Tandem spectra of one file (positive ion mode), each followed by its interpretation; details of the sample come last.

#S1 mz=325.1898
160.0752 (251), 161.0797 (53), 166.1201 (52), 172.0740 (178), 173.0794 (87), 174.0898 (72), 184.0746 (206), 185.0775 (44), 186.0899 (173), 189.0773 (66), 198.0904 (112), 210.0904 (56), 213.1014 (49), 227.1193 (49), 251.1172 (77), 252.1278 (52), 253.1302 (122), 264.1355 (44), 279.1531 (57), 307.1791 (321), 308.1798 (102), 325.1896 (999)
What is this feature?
Level 2: Quinidine | C20H24N2O2 | [M+H]+ | C=CC1CN2CCC1CC2C(O)c1ccnc2ccc(OC)cc12 A positional isomer or stereoisomer could give the same spectrum. (Cinchona alkaloids). Retention time: 172 s.

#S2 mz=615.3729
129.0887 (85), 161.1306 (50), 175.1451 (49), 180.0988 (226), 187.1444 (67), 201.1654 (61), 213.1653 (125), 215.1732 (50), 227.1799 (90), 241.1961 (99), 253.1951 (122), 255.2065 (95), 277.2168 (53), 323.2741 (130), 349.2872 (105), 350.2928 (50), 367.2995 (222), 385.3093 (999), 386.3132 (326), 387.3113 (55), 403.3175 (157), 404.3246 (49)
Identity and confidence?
Ion C32H55O11+, likely [M+H]+ of C32H54O11; structure open. Likely class: Steroids and steroid derivatives. (p = 0.91). Retention time: 283 s.

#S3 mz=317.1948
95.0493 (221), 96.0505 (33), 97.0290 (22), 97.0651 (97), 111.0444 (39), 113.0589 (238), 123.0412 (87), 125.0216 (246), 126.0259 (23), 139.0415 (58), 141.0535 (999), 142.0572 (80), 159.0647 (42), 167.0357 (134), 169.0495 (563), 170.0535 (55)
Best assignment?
Ion C16H29O6+, likely [M+H]+ of C16H28O6; structure open. (p = 0.96). Retention time: 349 s.

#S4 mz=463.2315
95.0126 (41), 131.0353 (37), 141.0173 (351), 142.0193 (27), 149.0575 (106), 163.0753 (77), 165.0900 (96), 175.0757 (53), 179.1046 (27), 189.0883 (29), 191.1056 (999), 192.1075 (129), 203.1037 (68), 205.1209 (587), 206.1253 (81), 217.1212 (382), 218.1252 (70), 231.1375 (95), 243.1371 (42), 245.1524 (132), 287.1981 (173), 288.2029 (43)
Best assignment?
The ion is C25H35O8+. (p = 0.98). Retention time: 326 s.

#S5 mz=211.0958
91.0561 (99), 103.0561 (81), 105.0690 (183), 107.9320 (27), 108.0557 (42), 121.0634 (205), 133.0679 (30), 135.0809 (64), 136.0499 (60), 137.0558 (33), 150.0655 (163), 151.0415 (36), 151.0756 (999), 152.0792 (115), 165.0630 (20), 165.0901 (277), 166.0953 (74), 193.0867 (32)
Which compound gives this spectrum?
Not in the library, but it fragments like 46-dimethylcurvulinic acid (CC(=O)c1c(O)c(C)c(O)c(C)c1CC(=O)O) offset by -27.9949 = -CO. So [M+H]+ of C11H14O4. The scaffold is a hypothesis. Retention time: 243 s.

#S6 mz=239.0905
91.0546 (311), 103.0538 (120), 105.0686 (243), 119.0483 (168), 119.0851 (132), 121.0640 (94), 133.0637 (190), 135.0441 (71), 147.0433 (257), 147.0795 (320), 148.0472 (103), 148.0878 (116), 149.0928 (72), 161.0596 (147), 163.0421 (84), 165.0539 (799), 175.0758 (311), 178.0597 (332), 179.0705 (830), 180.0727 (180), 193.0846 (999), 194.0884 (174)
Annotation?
Ion C12H15O5+, likely [M+H]+ of C12H14O5; structure open. (p = 0.75). Retention time: 197 s.
Ranked candidates for C12H14O5 [M+H]+: 3-carboxy-4-methyl-5-propylene-2-furanpropanoic acid, CC=Cc1oc(CCC(=O)O)c(C(=O)O)c1C 40%; 3,4-dimethyl-5-carboxyethyl-2-furanacrylic acid, Cc1c(C=CC(=O)O)oc(CCC(=O)O)c1C 5%; none of these 55%

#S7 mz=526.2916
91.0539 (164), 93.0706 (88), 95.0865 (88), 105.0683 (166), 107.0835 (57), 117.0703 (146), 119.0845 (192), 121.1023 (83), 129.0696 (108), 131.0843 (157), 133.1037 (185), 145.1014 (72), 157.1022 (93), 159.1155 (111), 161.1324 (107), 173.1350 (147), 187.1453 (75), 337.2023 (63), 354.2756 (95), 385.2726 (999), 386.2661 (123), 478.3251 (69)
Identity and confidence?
LPE 22:6, C27H44NO7P, [M+H]+; lysophosphatidylethanolamine by its class-specific fragments. Retention time: 370 s.

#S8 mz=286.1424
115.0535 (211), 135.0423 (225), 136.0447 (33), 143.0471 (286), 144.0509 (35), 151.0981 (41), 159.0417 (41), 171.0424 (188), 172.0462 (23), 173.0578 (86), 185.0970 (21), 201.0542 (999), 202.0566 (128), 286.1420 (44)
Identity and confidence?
Piperine, C17H19NO3, [M+H]+, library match (level 2). SMILES c1cc2c(cc1C=CC=CC(=O)N1CCCCC1)OCO2 A positional isomer or stereoisomer could give the same spectrum. Belongs to Alkaloids and derivatives. Retention time: 329 s.

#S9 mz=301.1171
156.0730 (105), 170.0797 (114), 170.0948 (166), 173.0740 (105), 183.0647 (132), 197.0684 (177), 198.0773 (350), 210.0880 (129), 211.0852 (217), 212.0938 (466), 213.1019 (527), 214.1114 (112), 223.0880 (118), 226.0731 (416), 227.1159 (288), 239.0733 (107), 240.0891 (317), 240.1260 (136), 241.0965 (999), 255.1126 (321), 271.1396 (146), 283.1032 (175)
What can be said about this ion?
Ion C16H17N2O4+, likely [M+H]+ of C16H16N2O4; structure open. (p = 0.92). Retention time: 235 s.

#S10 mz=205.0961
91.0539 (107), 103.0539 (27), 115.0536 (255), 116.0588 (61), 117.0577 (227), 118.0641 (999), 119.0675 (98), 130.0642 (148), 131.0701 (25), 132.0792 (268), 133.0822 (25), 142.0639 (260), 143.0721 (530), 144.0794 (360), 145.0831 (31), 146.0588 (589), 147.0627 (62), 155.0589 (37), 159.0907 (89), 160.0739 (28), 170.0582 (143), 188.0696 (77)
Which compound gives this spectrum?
Neutral formula C11H12N2O2 ([M+H]+); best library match Tryptophan, SMILES O=C(O)C(N)Cc1c[nH]c2ccccc12. Belongs to Organoheterocyclic compounds / Indoles and derivatives. Retention time: 56 s.

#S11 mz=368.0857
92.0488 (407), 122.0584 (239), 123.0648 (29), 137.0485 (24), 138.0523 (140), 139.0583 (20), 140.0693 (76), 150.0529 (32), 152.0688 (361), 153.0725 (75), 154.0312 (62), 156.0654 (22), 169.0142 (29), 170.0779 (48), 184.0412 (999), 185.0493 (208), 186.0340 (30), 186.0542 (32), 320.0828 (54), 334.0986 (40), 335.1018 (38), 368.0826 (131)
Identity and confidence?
C16H15F2N3O3S, [M+H]+: Pantoprazole sulfide or an isomer (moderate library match). COc1ccnc(CSc2nc3cc(OC(F)F)ccc3[nH]2)c1OC. Retention time: 241 s.

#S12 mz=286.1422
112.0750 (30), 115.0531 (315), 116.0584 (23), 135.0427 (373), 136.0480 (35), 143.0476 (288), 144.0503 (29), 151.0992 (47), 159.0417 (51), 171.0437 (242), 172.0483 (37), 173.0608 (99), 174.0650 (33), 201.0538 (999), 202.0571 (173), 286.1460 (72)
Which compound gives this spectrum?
[M+H]+ of Piperine (C17H19NO3); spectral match. O=C(C=CC=Cc1ccc2c(c1)OCO2)N1CCCCC1 Stereochemistry is not determined. (Alkaloids and derivatives). Retention time: 331 s.

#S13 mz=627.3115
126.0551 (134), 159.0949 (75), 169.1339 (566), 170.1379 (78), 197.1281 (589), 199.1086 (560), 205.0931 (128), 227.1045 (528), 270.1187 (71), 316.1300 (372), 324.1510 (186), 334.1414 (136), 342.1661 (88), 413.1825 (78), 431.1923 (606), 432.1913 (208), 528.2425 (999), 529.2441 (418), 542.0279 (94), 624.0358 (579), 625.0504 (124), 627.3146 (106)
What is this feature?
Ion C31H43N6O8+, likely [M+H]+ of C31H42N6O8; structure open. Likely class: Polypeptides. (p = 0.95). Retention time: 192 s.
Ranked candidates for C31H42N6O8 [M+H]+: CC(C)C(N)C(=O)N1CCCC1C(=O)N1CCCC1C(=O)NC(CCC(=O)O)C(=O)NC(Cc1c[nH]c2ccccc12)C(=O)O (in silico) 23%; none of these 77%

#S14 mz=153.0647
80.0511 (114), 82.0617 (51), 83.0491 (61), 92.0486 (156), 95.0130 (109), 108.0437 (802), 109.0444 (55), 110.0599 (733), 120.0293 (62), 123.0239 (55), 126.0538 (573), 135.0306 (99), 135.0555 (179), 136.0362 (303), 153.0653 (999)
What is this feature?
[M+H]+ of C7H8N2O2: N1-Methyl-2-pyridone-5-carboxamide, Cn1cc(C(N)=O)ccc1=O. Likely class: Pyridines and derivatives. (p = 0.94). Retention time: 25 s.
Ranked candidates for C7H8N2O2 [M+H]+: N1-Methyl-2-pyridone-5-carboxamide, Cn1cc(C(N)=O)ccc1=O 94%; none of these 6%

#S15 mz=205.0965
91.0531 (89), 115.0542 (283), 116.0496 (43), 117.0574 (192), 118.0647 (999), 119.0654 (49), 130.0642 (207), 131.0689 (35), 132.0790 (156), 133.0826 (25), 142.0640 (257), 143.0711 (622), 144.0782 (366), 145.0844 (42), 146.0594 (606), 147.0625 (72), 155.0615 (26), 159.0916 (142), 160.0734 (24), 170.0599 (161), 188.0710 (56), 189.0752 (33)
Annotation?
C11H12N2O2, seen as [M+H]+. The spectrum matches Tryptophan, NC(Cc1c[nH]c2ccccc12)C(=O)O (MSI level 2). Class: Organoheterocyclic compounds / Indoles and derivatives. Retention time: 58 s.

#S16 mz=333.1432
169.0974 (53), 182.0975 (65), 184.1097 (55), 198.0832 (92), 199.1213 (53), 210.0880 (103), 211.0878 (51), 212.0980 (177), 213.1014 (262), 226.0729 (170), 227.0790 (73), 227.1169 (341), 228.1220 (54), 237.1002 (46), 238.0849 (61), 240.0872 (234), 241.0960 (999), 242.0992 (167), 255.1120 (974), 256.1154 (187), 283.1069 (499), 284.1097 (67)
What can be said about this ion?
Ion C17H21N2O5+, likely [M+H]+ of C17H20N2O5; structure open. (p = 0.92). Retention time: 233 s.

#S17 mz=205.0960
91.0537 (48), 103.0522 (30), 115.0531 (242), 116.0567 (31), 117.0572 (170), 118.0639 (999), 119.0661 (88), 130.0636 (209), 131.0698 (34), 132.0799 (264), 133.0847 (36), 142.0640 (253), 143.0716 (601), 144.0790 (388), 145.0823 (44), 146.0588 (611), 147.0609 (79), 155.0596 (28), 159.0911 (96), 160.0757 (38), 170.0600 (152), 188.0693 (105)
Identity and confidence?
Tryptophan, C11H12N2O2, [M+H]+, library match (level 2). SMILES NC(Cc1c[nH]c2ccccc12)C(=O)O No standard was run, so an isomer is possible. (Indoles and derivatives). Retention time: 48 s.

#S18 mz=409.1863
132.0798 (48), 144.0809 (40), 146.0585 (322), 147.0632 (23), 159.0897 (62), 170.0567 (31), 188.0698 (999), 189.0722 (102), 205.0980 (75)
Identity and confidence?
The ion is C22H25N4O4+. Likely class: Indoles and derivatives. (p = 0.99). Retention time: 53 s.
Ranked candidates for C11H12N2O2 [2M+H]+: Tryptophan, NC(Cc1c[nH]c2ccccc12)C(=O)O 30%; none of these 70%

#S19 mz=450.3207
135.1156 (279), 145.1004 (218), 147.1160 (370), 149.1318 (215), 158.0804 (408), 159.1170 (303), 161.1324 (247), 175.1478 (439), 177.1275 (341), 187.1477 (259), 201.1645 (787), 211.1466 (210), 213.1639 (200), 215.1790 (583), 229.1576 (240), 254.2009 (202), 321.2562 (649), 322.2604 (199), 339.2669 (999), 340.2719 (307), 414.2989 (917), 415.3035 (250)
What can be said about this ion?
C26H43NO5, seen as [M+H]+. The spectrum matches Glycoursodeoxycholic acid, CC(CCC(=O)NCC(=O)O)C1CCC2C3C(O)CC4CC(O)CCC4(C)C3CCC12C (MSI level 2). The isomer glycodeoxycholic acid (CC(CCC(=O)NCC(=O)O)C1CCC2C3CCC4CC(O)CCC4(C)C3CC(O)C12C) fits about as well. (Steroids and steroid derivatives). Retention time: 319 s.

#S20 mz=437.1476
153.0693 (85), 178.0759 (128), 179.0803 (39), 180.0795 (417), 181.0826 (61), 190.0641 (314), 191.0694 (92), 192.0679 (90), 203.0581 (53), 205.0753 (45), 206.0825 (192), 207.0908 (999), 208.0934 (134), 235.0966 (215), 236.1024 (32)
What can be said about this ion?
Putatively Losartan carboxylic acid (C22H21ClN6O2, [M+H]+): CCCCc1nc(Cl)c(C(=O)O)n1Cc1ccc(-c2ccccc2-c2nn[nH]n2)cc1. Class: Benzene and substituted derivatives. Retention time: 308 s.

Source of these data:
Sample origin: Homo sapiens
MS platform: maXis
Material: plasma
Project: S aureus infection biomarkers
